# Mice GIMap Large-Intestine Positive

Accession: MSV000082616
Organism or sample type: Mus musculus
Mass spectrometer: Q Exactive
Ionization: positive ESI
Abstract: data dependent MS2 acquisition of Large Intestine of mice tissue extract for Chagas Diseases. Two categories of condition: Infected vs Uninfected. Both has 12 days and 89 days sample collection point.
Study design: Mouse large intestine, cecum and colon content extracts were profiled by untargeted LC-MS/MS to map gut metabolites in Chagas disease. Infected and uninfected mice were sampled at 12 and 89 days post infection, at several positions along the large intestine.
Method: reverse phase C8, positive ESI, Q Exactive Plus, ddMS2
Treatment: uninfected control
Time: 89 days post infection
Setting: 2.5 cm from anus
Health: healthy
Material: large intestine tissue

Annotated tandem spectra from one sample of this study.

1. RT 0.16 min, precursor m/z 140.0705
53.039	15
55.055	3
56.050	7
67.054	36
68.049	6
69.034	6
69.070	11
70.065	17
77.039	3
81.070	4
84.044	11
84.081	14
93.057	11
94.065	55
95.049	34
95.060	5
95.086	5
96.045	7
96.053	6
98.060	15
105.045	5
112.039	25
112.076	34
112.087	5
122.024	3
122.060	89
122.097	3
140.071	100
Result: Ion formula C7H10NO2+; adduct and structure open. Estimated probability 0.99.
Fragment ions: 140.071 = precursor; 122.060 = C7H8NO+ (H2O lost); 112.076 = C6H10NO+ (CO lost); 112.039 = C5H6NO2+ (C2H4 lost); 98.060 = C5H8NO+ (C2H2O lost); 96.045 = C5H6NO+ (C2H4O lost); 95.049 = C6H7O+ (CH3NO lost); 94.065 = C6H8N+ (CH2O2 lost); 93.057 = C6H7N+•; 84.081 = C5H10N+ (C2O2 lost); 84.044 = C4H6NO+ (C3H4O lost); 81.070 = C6H9+ (CHNO2 lost); 70.065 = C4H8N+ (C3H2O2 lost); 69.070 = C5H9+ (C2HNO2 lost); 69.034 = C4H5O+ (C3H5NO lost); 68.049 = C4H6N+ (C3H4O2 lost); 67.054 = C5H7+ (C2H3NO2 lost); 56.050 = C3H6N+ (C4H4O2 lost); 53.039 = C4H5+ (C3H5NO2 lost)

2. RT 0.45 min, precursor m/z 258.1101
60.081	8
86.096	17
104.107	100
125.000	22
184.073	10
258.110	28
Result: No confident match or formula.

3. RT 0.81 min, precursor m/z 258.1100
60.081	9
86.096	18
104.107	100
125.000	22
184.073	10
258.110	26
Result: Unassigned.

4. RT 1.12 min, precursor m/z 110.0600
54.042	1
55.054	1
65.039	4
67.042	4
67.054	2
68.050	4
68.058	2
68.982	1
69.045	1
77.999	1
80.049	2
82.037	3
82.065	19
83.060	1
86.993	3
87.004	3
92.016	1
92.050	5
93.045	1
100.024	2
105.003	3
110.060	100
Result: Ion formula C6H8NO+; adduct and structure open. Estimated probability 1.00.
Fragment ions: 110.060 = precursor; 92.050 = C6H6N+ (H2O lost); 82.065 = C5H8N+ (CO lost); 80.049 = C5H6N+ (CH2O lost); 68.050 = C4H6N+ (C2H2O lost); 67.054 = C5H7+ (HNCO lost); 65.039 = C5H5+ (CH3NO lost); 55.054 = C4H7+ (C2HNO lost)

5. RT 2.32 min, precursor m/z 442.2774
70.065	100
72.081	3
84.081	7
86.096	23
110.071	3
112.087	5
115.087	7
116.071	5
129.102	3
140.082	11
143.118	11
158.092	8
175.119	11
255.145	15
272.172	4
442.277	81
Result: Ion C19H36N7O5+, likely [M+H]+ of C19H35N7O5; structure open. Likely class: Polypeptides. Estimated probability 0.99.
Fragment ions: 442.277 = precursor; 272.172 = C11H22N5O3+; 255.145 = C11H19N4O3+; 175.119 = C6H15N4O2+; 158.092 = C6H12N3O2+; 143.118 = C7H15N2O+; 140.082 = C6H10N3O+; 116.071 = C5H10NO2+; 115.087 = C5H11N2O+; 112.087 = C5H10N3+; 86.096 = C5H12N+; 84.081 = C5H10N+; 70.065 = C4H8N+

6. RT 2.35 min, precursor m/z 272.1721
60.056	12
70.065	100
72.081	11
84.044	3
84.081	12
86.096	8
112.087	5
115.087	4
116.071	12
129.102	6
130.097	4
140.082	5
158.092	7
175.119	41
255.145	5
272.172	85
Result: Ion C11H22N5O3+, likely [M+H]+ of C11H21N5O3; structure open. Estimated probability 0.97.
Fragment ions: 272.172 = precursor; 255.145 = C11H19N4O3+ (NH3 lost); 175.119 = C6H15N4O2+ (C5H7NO lost); 158.092 = C6H12N3O2+; 140.082 = C6H10N3O+; 130.097 = C5H12N3O+; 129.102 = C6H13N2O+; 116.071 = C5H10NO2+; 115.087 = C5H11N2O+; 112.087 = C5H10N3+; 86.096 = C5H12N+; 84.081 = C5H10N+; 72.081 = C4H10N+; 70.065 = C4H8N+

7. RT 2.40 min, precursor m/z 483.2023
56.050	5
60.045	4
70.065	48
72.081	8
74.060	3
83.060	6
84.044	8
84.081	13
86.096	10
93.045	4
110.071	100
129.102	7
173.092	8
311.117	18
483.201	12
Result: Ion C20H31N6O6S+, likely [M+H]+ of C20H30N6O6S; structure open. Estimated probability 0.96.
Fragment ions: 483.201 = precursor; 311.117 = C13H19N4O3S+; 173.092 = C7H13N2O3+; 129.102 = C6H13N2O+; 110.071 = C5H8N3+; 93.045 = C5H5N2+; 86.096 = C5H12N+; 84.081 = C5H10N+; 84.044 = C4H6NO+; 83.060 = C4H7N2+; 72.081 = C4H10N+; 70.065 = C4H8N+; 56.050 = C3H6N+
Chance of each structure for C20H30N6O6S [M+H]+: CSCCC(NC(C)=O)C(=O)NC(Cc1cnc[nH]1)C(=O)N1CCCC1C(=O)NCC(=O)O (in silico) (0.23); none of these (0.77)

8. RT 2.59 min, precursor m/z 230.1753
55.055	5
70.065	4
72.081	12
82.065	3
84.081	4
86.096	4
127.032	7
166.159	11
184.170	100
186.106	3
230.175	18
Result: Ion C12H24NO3+, likely [M+H]+ of C12H23NO3; structure open. Estimated probability 0.82.
Fragment ions: 230.175 = precursor; 184.170 = C11H22NO+ (CH2O2 lost); 166.159 = C11H20N+ (CH2O2 + H2O lost); 72.081 = C4H10N+; 55.055 = C4H7+

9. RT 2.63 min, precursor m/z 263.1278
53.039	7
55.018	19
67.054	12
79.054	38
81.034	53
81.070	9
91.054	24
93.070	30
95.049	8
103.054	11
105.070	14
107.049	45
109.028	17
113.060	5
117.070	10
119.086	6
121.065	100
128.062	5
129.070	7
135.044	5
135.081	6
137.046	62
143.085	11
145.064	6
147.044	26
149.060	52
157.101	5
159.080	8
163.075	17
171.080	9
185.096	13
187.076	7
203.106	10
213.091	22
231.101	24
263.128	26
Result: Ion formula C15H19O4+; adduct and structure open. Estimated probability 0.99.
Fragment ions: 263.128 = precursor; 231.101 = C14H15O3+ (CH4O lost); 213.091 = C14H13O2+ (CH6O2 lost); 203.106 = C13H15O2+ (C2H4O2 lost); 187.076 = C12H11O2+ (C3H8O2 lost); 185.096 = C13H13O+ (C2H6O3 lost); 171.080 = C12H11O+ (C3H8O3 lost); 163.075 = C10H11O2+; 159.080 = C11H11O+; 157.101 = C12H13+; 149.060 = C9H9O2+; 147.044 = C9H7O2+; 145.064 = C10H9O+; 143.085 = C11H11+; 135.081 = C9H11O+; 135.044 = C8H7O2+; 129.070 = C10H9+; 121.065 = C8H9O+; 119.086 = C9H11+; 117.070 = C9H9+; 113.060 = C6H9O2+; 109.028 = C6H5O2+; 107.049 = C7H7O+; 105.070 = C8H9+; 103.054 = C8H7+; 95.049 = C6H7O+; 93.070 = C7H9+; 91.054 = C7H7+; 81.070 = C6H9+; 81.034 = C5H5O+; 79.054 = C6H7+; 67.054 = C5H7+; 55.018 = C3H3O+; 53.039 = C4H5+

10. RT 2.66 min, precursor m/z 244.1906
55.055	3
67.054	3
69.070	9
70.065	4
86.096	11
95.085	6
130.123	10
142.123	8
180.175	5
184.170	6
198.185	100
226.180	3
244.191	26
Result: Level 3: related to the [M+H]+ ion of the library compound, CCC=CCCCNC(C(=O)O)C(C)C, with +CH2O (+30.0106 Da). That gives C13H25NO3 ([M+H]+). The formula is firmer than the structure.
Fragment ions: 244.191 = precursor; 198.185 = C12H24NO+ (CH2O2 lost); 95.085 = C7H11+; 86.096 = C5H12N+; 69.070 = C5H9+; 55.055 = C4H7+

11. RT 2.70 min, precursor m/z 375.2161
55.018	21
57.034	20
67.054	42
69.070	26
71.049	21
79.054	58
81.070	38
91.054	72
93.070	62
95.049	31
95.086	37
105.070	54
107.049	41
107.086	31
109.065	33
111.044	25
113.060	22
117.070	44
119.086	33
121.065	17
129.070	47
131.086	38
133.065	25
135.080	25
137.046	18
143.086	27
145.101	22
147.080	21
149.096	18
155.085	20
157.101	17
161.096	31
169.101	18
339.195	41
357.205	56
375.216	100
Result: Ion formula C22H31O5+; adduct and structure open. Estimated probability 1.00.
Fragment ions: 375.216 = precursor; 357.205 = C22H29O4+ (H2O lost); 339.195 = C22H27O3+ (2 H2O lost); 169.101 = C13H13+; 161.096 = C11H13O+; 157.101 = C12H13+; 155.085 = C12H11+; 149.096 = C10H13O+; 147.080 = C10H11O+; 145.101 = C11H13+; 143.086 = C11H11+; 135.080 = C9H11O+; 133.065 = C9H9O+; 131.086 = C10H11+; 129.070 = C10H9+; 121.065 = C8H9O+; 119.086 = C9H11+; 117.070 = C9H9+; 113.060 = C6H9O2+; 111.044 = C6H7O2+; 109.065 = C7H9O+; 107.086 = C8H11+; 107.049 = C7H7O+; 105.070 = C8H9+; 95.086 = C7H11+; 95.049 = C6H7O+; 93.070 = C7H9+; 91.054 = C7H7+; 81.070 = C6H9+; 79.054 = C6H7+; 71.049 = C4H7O+; 69.070 = C5H9+; 67.054 = C5H7+; 57.034 = C3H5O+; 55.018 = C3H3O+

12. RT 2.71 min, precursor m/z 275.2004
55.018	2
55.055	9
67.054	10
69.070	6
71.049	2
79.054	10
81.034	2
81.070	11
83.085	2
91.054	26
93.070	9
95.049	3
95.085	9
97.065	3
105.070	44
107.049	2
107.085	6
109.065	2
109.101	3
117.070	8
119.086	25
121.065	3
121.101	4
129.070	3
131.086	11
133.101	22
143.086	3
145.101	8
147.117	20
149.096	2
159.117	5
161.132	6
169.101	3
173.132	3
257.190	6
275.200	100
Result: Ion formula C18H27O2+; adduct and structure open. Estimated probability 1.00.
Fragment ions: 275.200 = precursor; 257.190 = C18H25O+ (H2O lost); 173.132 = C13H17+; 161.132 = C12H17+; 159.117 = C12H15+; 149.096 = C10H13O+; 147.117 = C11H15+; 145.101 = C11H13+; 143.086 = C11H11+; 133.101 = C10H13+; 131.086 = C10H11+; 129.070 = C10H9+; 121.101 = C9H13+; 121.065 = C8H9O+; 119.086 = C9H11+; 117.070 = C9H9+; 109.101 = C8H13+; 109.065 = C7H9O+; 107.085 = C8H11+; 107.049 = C7H7O+; 105.070 = C8H9+; 97.065 = C6H9O+; 95.085 = C7H11+; 95.049 = C6H7O+; 93.070 = C7H9+; 91.054 = C7H7+; 83.085 = C6H11+; 81.070 = C6H9+; 81.034 = C5H5O+; 79.054 = C6H7+; 71.049 = C4H7O+; 69.070 = C5H9+; 67.054 = C5H7+; 55.055 = C4H7+; 55.018 = C3H3O+

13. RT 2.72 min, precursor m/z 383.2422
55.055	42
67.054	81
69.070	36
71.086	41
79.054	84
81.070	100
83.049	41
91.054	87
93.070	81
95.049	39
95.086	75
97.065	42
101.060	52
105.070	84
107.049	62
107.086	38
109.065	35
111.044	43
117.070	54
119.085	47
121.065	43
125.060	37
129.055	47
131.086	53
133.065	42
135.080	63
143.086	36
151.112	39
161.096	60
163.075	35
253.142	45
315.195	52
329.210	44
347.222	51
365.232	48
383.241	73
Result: Ion formula C21H35O6+; adduct and structure open. Estimated probability 0.99.
Fragment ions: 383.241 = precursor; 365.232 = C21H33O5+ (H2O lost); 347.222 = C21H31O4+ (2 H2O lost); 329.210 = C21H29O3+ (3 H2O lost); 315.195 = C20H27O3+ (CH8O3 lost); 253.142 = C14H21O4+; 163.075 = C10H11O2+; 161.096 = C11H13O+; 151.112 = C10H15O+; 143.086 = C11H11+; 135.080 = C9H11O+; 133.065 = C9H9O+; 131.086 = C10H11+; 129.055 = C6H9O3+; 125.060 = C7H9O2+; 121.065 = C8H9O+; 119.085 = C9H11+; 117.070 = C9H9+; 111.044 = C6H7O2+; 109.065 = C7H9O+; 107.086 = C8H11+; 107.049 = C7H7O+; 105.070 = C8H9+; 101.060 = C5H9O2+; 97.065 = C6H9O+; 95.086 = C7H11+; 95.049 = C6H7O+; 93.070 = C7H9+; 91.054 = C7H7+; 83.049 = C5H7O+; 81.070 = C6H9+; 79.054 = C6H7+; 71.086 = C5H11+; 69.070 = C5H9+; 67.054 = C5H7+; 55.055 = C4H7+

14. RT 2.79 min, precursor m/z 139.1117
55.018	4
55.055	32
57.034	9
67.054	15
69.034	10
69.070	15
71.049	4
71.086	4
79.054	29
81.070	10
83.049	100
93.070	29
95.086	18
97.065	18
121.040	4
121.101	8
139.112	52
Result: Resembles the [M+H]+ spectrum of Perillaldehyde (C=C(C)C1CC=C(C=O)CC1, m/z 151.1117); the precursor differs by -C. That gives C9H14O ([M+H]+). Treat the relationship as a lead only.
Fragment ions: 139.112 = precursor; 121.101 = C9H13+ (H2O lost); 97.065 = C6H9O+ (C3H6 lost); 95.086 = C7H11+ (C2H4O lost); 93.070 = C7H9+ (C2H6O lost); 83.049 = C5H7O+ (C4H8 lost); 81.070 = C6H9+ (C3H6O lost); 79.054 = C6H7+ (C3H8O lost); 71.049 = C4H7O+ (C5H8 lost); 69.070 = C5H9+ (C4H6O lost); 69.034 = C4H5O+ (C5H10 lost); 67.054 = C5H7+ (C4H8O lost); 57.034 = C3H5O+ (C6H10 lost); 55.055 = C4H7+ (C5H8O lost); 55.018 = C3H3O+ (C6H12 lost)

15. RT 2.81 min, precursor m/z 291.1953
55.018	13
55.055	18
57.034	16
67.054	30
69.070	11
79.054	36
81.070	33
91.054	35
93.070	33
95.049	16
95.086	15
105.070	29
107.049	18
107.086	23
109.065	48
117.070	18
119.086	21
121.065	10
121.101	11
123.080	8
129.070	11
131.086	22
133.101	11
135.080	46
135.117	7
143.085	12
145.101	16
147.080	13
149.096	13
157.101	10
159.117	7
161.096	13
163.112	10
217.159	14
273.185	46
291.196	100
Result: Ion formula C18H27O3+; adduct and structure open. Estimated probability 1.00.
Fragment ions: 291.196 = precursor; 273.185 = C18H25O2+ (H2O lost); 217.159 = C15H21O+ (C3H6O2 lost); 163.112 = C11H15O+; 161.096 = C11H13O+; 159.117 = C12H15+; 157.101 = C12H13+; 149.096 = C10H13O+; 147.080 = C10H11O+; 145.101 = C11H13+; 143.085 = C11H11+; 135.117 = C10H15+; 135.080 = C9H11O+; 133.101 = C10H13+; 131.086 = C10H11+; 129.070 = C10H9+; 123.080 = C8H11O+; 121.101 = C9H13+; 121.065 = C8H9O+; 119.086 = C9H11+; 117.070 = C9H9+; 109.065 = C7H9O+; 107.086 = C8H11+; 107.049 = C7H7O+; 105.070 = C8H9+; 95.086 = C7H11+; 95.049 = C6H7O+; 93.070 = C7H9+; 91.054 = C7H7+; 81.070 = C6H9+; 79.054 = C6H7+; 69.070 = C5H9+; 67.054 = C5H7+; 57.034 = C3H5O+; 55.055 = C4H7+; 55.018 = C3H3O+

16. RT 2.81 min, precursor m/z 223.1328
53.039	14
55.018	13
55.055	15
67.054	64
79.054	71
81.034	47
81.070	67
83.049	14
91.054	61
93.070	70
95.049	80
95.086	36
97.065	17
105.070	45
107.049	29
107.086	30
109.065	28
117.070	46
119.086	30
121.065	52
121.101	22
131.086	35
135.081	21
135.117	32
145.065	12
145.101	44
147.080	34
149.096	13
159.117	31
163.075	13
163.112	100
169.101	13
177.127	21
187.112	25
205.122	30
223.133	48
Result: Ion formula C13H19O3+; adduct and structure open. Estimated probability 1.00.
Fragment ions: 223.133 = precursor; 205.122 = C13H17O2+ (H2O lost); 187.112 = C13H15O+ (2 H2O lost); 177.127 = C12H17O+ (CH2O2 lost); 169.101 = C13H13+ (3 H2O lost); 163.112 = C11H15O+ (C2H4O2 lost); 163.075 = C10H11O2+ (C3H8O lost); 159.117 = C12H15+ (CH2O2 + H2O lost); 149.096 = C10H13O+ (C3H6O2 lost); 147.080 = C10H11O+ (C3H8O2 lost); 145.101 = C11H13+ (C2H6O3 lost); 145.065 = C10H9O+ (C3H10O2 lost); 135.117 = C10H15+ (C3H4O3 lost); 135.081 = C9H11O+ (C4H8O2 lost); 131.086 = C10H11+ (C3H8O3 lost); 121.101 = C9H13+; 121.065 = C8H9O+; 119.086 = C9H11+; 117.070 = C9H9+; 109.065 = C7H9O+; 107.086 = C8H11+; 107.049 = C7H7O+; 105.070 = C8H9+; 97.065 = C6H9O+; 95.086 = C7H11+; 95.049 = C6H7O+; 93.070 = C7H9+; 91.054 = C7H7+; 83.049 = C5H7O+; 81.070 = C6H9+; 81.034 = C5H5O+; 79.054 = C6H7+; 67.054 = C5H7+; 55.055 = C4H7+; 55.018 = C3H3O+; 53.039 = C4H5+

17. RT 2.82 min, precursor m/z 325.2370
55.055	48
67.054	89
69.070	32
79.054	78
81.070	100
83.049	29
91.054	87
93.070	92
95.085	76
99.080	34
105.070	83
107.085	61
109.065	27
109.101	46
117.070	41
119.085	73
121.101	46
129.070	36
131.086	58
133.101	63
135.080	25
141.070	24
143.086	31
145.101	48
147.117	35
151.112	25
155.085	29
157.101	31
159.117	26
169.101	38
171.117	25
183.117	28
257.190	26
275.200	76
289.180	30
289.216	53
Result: Ion formula C19H33O4+; adduct and structure open. Estimated probability 1.00.
Fragment ions: 289.216 = C19H29O2+ (2 H2O lost); 275.200 = C18H27O2+ (CH6O2 lost); 257.190 = C18H25O+ (CH8O3 lost); 171.117 = C13H15+; 169.101 = C13H13+; 159.117 = C12H15+; 157.101 = C12H13+; 155.085 = C12H11+; 151.112 = C10H15O+; 147.117 = C11H15+; 145.101 = C11H13+; 143.086 = C11H11+; 141.070 = C11H9+; 135.080 = C9H11O+; 133.101 = C10H13+; 131.086 = C10H11+; 129.070 = C10H9+; 121.101 = C9H13+; 119.085 = C9H11+; 117.070 = C9H9+; 109.101 = C8H13+; 109.065 = C7H9O+; 107.085 = C8H11+; 105.070 = C8H9+; 99.080 = C6H11O+; 95.085 = C7H11+; 93.070 = C7H9+; 91.054 = C7H7+; 83.049 = C5H7O+; 81.070 = C6H9+; 79.054 = C6H7+; 69.070 = C5H9+; 67.054 = C5H7+; 55.055 = C4H7+

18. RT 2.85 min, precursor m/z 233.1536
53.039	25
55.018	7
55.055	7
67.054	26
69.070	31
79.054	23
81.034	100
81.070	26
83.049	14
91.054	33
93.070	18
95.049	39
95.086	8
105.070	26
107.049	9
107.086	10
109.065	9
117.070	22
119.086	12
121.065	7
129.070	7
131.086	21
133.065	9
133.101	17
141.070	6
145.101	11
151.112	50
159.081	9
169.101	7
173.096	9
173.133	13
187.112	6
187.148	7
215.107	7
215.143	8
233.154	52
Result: Ion formula C15H21O2+; adduct and structure open. Estimated probability 0.99.
Fragment ions: 233.154 = precursor; 215.143 = C15H19O+ (H2O lost); 187.148 = C14H19+ (CH2O2 lost); 187.112 = C13H15O+ (C2H6O lost); 173.133 = C13H17+ (C2H4O2 lost); 173.096 = C12H13O+ (C3H8O lost); 169.101 = C13H13+ (C2H8O2 lost); 159.081 = C11H11O+ (C4H10O lost); 151.112 = C10H15O+ (C5H6O lost); 145.101 = C11H13+ (C4H8O2 lost); 133.101 = C10H13+; 133.065 = C9H9O+; 131.086 = C10H11+; 129.070 = C10H9+; 121.065 = C8H9O+; 119.086 = C9H11+; 117.070 = C9H9+; 109.065 = C7H9O+; 107.086 = C8H11+; 107.049 = C7H7O+; 105.070 = C8H9+; 95.086 = C7H11+; 95.049 = C6H7O+; 93.070 = C7H9+; 91.054 = C7H7+; 83.049 = C5H7O+; 81.070 = C6H9+; 81.034 = C5H5O+; 79.054 = C6H7+; 69.070 = C5H9+; 67.054 = C5H7+; 55.055 = C4H7+; 55.018 = C3H3O+; 53.039 = C4H5+
